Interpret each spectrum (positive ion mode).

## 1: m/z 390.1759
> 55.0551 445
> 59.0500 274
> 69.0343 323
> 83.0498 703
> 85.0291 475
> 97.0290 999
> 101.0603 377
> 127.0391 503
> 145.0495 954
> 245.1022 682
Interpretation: Likely formula C17H24O9 ([M+NH4]+, ion C17H28NO9+). Class: Saccharolipids. Energy setting: 27.5.
Peaks: 55.0551 C4H7+ | 59.0500 C3H7O+ | 69.0343 C4H5O+ | 83.0498 C5H7O+ | 85.0291 C4H5O2+ | 97.0290 C5H5O2+ | 101.0603 C5H9O2+ | 127.0391 C6H7O3+ | 145.0495 C6H9O4+ | 245.1022 C11H17O6+

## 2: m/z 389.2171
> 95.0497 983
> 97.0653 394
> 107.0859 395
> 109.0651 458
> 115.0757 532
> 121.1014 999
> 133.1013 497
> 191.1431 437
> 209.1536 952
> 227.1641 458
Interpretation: Likely formula C19H32O8 ([M+H]+, ion C19H33O8+). Energy setting: 27.5.
Peaks: 95.0497 C6H7O+ | 97.0653 C6H9O+ | 107.0859 C8H11+ | 109.0651 C7H9O+ | 115.0757 C6H11O2+ | 121.1014 C9H13+ | 133.1013 C10H13+ | 191.1431 C13H19O+ | 209.1536 C13H21O2+ | 227.1641 C13H23O3+

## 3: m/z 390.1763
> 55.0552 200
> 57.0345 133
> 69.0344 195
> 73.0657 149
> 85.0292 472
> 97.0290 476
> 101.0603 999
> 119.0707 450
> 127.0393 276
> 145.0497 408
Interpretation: Likely formula C17H24O9 ([M+NH4]+, ion C17H28NO9+). Class: Saccharolipids. Energy setting: 27.5.
Peaks: 55.0552 C4H7+ | 57.0345 C3H5O+ | 69.0344 C4H5O+ | 73.0657 C4H9O+ | 85.0292 C4H5O2+ | 97.0290 C5H5O2+ | 101.0603 C5H9O2+ | 119.0707 C5H11O3+ | 127.0393 C6H7O3+ | 145.0497 C6H9O4+

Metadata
Species named by the depositors: Bergenia purpurascens
MS platform: Q Exactive
Title: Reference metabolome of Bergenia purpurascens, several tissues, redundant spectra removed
